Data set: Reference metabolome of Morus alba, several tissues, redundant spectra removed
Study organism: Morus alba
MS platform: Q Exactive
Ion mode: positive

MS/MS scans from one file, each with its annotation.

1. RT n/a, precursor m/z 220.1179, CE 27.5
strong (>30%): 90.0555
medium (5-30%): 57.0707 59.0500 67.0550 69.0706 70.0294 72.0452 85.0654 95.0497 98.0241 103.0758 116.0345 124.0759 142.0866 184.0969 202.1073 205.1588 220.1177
Level 2: pantothenic acid | C9H17NO5 | [M+H]+ | CC(C)(CO)C(O)C(=O)NCCC(=O)O.
Peak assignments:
  57.0707 C4H9+ (loss of C5H9NO5)
  59.0500 C3H7O+ (loss of C6H11NO4)
  67.0550 C5H7+ (loss of C4H11NO5)
  69.0706 C5H9+ (loss of C4H9NO5)
  70.0294 C3H4NO+ (loss of C6H14O4)
  72.0452 C3H6NO+ (loss of C6H12O4)
  85.0654 C5H9O+ (loss of C4H9NO4)
  90.0555 C3H8NO2+ (loss of C6H10O3)
  95.0497 C6H7O+ (loss of C3H11NO4)
  98.0241 C4H4NO2+ (loss of C5H14O3)
  103.0758 C5H11O2+ (loss of C4H7NO3)
  116.0345 C4H6NO3+ (loss of C5H12O2)
  124.0759 C7H10NO+ (loss of C2H8O4)
  142.0866 C7H12NO2+ (loss of C2H6O3)
  184.0969 C9H14NO3+ (loss of 2 H2O)
  202.1073 C9H16NO4+ (loss of H2O)
  220.1177 C9H18NO5+ precursor

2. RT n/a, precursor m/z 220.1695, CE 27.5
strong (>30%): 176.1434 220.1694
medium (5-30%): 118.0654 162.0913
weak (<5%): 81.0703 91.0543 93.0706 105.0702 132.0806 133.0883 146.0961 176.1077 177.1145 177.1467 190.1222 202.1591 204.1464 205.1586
Likely formula C14H21NO ([M+H]+, ion C14H22NO+). (p = 0.97).
Chance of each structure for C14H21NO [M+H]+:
  4-(4-butylphenyl)morpholine, CCCCc1ccc(N2CCOCC2)cc1: 14%
  4-[4-(2-methylpropyl)phenyl]morpholine, CC(C)Cc1ccc(N2CCOCC2)cc1: 5%
  4-[3-(2-methylpropyl)phenyl]morpholine, CC(C)Cc1cccc(N2CCOCC2)c1: 4%
  something else: 77%
Peak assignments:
  118.0654 C8H8N+ (loss of C6H14O)
  132.0806 C9H10N+ (loss of C5H12O)
  146.0961 C10H12N+ (loss of C4H10O)
  162.0913 C10H12NO+ (loss of C4H10)
  176.1077 C11H14NO+ (loss of C3H8)
  176.1434 C12H18N+ (loss of C2H4O)
  190.1222 C12H16NO+ (loss of C2H6)
  220.1694 C14H22NO+ precursor

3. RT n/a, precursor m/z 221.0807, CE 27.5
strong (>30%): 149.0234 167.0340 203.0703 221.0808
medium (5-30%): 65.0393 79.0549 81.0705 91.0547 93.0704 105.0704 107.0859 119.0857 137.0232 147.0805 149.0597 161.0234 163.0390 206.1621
Composition C12H13O4+; not identified further. (p = 0.99).
Peak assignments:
  65.0393 C5H5+ (loss of C7H8O4)
  79.0549 C6H7+ (loss of C6H6O4)
  81.0705 C6H9+ (loss of C6H4O4)
  91.0547 C7H7+ (loss of C5H6O4)
  93.0704 C7H9+ (loss of C5H4O4)
  105.0704 C8H9+ (loss of C4H4O4)
  107.0859 C8H11+ (loss of C4H2O4)
  119.0857 C9H11+ (loss of C3H2O4)
  137.0232 C7H5O3+ (loss of C5H8O)
  147.0805 C10H11O+ (loss of C2H2O3)
  149.0234 C8H5O3+ (loss of C4H8O)
  149.0597 C9H9O2+ (loss of C3H4O2)
  161.0234 C9H5O3+ (loss of C3H8O)
  163.0390 C9H7O3+ (loss of C3H6O)
  167.0340 C8H7O4+ (loss of C4H6)
  203.0703 C12H11O3+ (loss of H2O)
  221.0808 C12H13O4+ precursor

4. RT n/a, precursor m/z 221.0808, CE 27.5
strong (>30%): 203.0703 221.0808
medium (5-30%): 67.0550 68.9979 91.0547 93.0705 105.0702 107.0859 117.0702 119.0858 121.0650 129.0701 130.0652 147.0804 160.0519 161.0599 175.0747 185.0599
Composition C12H13O4+; not identified further. (p = 1.00).
Peak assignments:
  67.0550 C5H7+ (loss of C7H6O4)
  68.9979 C3HO2+ (loss of C9H12O2)
  91.0547 C7H7+ (loss of C5H6O4)
  93.0705 C7H9+ (loss of C5H4O4)
  105.0702 C8H9+ (loss of C4H4O4)
  107.0859 C8H11+ (loss of C4H2O4)
  117.0702 C9H9+ (loss of C3H4O4)
  119.0858 C9H11+ (loss of C3H2O4)
  121.0650 C8H9O+ (loss of C4H4O3)
  129.0701 C10H9+ (loss of C2H4O4)
  147.0804 C10H11O+ (loss of C2H2O3)
  160.0519 C10H8O2+•
  161.0599 C10H9O2+ (loss of C2H4O2)
  175.0747 C11H11O2+ (loss of CH2O2)
  185.0599 C12H9O2+ (loss of 2 H2O)
  203.0703 C12H11O3+ (loss of H2O)
  221.0808 C12H13O4+ precursor

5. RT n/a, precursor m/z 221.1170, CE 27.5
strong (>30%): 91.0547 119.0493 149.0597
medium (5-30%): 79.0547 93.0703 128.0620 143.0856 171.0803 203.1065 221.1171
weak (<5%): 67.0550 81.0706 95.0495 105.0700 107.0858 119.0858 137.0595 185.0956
Composition C13H17O3+; not identified further. (p = 1.00).
Peak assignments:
  79.0547 C6H7+ (loss of C7H10O3)
  91.0547 C7H7+ (loss of C6H10O3)
  93.0703 C7H9+ (loss of C6H8O3)
  119.0493 C8H7O+ (loss of C5H10O2)
  137.0595 C8H9O2+ (loss of C5H8O)
  143.0856 C11H11+ (loss of C2H6O3)
  149.0597 C9H9O2+ (loss of C4H8O)
  171.0803 C12H11O+ (loss of CH6O2)
  203.1065 C13H15O2+ (loss of H2O)
  221.1171 C13H17O3+ precursor

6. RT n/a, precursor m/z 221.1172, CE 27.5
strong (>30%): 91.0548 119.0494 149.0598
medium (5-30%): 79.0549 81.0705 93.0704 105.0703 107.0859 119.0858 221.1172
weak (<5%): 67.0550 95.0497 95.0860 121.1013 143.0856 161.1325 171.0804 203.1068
Composition C13H17O3+; not identified further. (p = 1.00).
Peak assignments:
  79.0549 C6H7+ (loss of C7H10O3)
  81.0705 C6H9+ (loss of C7H8O3)
  91.0548 C7H7+ (loss of C6H10O3)
  93.0704 C7H9+ (loss of C6H8O3)
  105.0703 C8H9+ (loss of C5H8O3)
  107.0859 C8H11+ (loss of C5H6O3)
  119.0494 C8H7O+ (loss of C5H10O2)
  119.0858 C9H11+ (loss of C4H6O3)
  149.0598 C9H9O2+ (loss of C4H8O)
  203.1068 C13H15O2+ (loss of H2O)
  221.1172 C13H17O3+ precursor

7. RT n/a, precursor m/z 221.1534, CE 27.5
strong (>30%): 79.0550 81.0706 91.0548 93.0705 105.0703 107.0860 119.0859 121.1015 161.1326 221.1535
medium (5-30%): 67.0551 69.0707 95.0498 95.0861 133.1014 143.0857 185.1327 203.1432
Composition C14H21O2+; not identified further. (p = 1.00).
Peak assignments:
  67.0551 C5H7+ (loss of C9H14O2)
  69.0707 C5H9+ (loss of C9H12O2)
  79.0550 C6H7+ (loss of C8H14O2)
  81.0706 C6H9+ (loss of C8H12O2)
  91.0548 C7H7+ (loss of C7H14O2)
  93.0705 C7H9+ (loss of C7H12O2)
  95.0498 C6H7O+ (loss of C8H14O)
  95.0861 C7H11+ (loss of C7H10O2)
  105.0703 C8H9+ (loss of C6H12O2)
  107.0860 C8H11+ (loss of C6H10O2)
  119.0859 C9H11+ (loss of C5H10O2)
  121.1015 C9H13+ (loss of C5H8O2)
  133.1014 C10H13+ (loss of C4H8O2)
  143.0857 C11H11+ (loss of C3H10O2)
  161.1326 C12H17+ (loss of C2H4O2)
  185.1327 C14H17+ (loss of 2 H2O)
  203.1432 C14H19O+ (loss of H2O)
  221.1535 C14H21O2+ precursor

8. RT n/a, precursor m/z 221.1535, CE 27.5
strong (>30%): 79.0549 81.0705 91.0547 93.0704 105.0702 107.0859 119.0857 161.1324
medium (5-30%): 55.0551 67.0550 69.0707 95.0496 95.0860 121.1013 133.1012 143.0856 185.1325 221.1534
Composition C14H21O2+; not identified further. (p = 1.00).
Peak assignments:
  55.0551 C4H7+ (loss of C10H14O2)
  67.0550 C5H7+ (loss of C9H14O2)
  69.0707 C5H9+ (loss of C9H12O2)
  79.0549 C6H7+ (loss of C8H14O2)
  81.0705 C6H9+ (loss of C8H12O2)
  91.0547 C7H7+ (loss of C7H14O2)
  93.0704 C7H9+ (loss of C7H12O2)
  95.0496 C6H7O+ (loss of C8H14O)
  95.0860 C7H11+ (loss of C7H10O2)
  105.0702 C8H9+ (loss of C6H12O2)
  107.0859 C8H11+ (loss of C6H10O2)
  119.0857 C9H11+ (loss of C5H10O2)
  121.1013 C9H13+ (loss of C5H8O2)
  133.1012 C10H13+ (loss of C4H8O2)
  143.0856 C11H11+ (loss of C3H10O2)
  161.1324 C12H17+ (loss of C2H4O2)
  185.1325 C14H17+ (loss of 2 H2O)
  221.1534 C14H21O2+ precursor
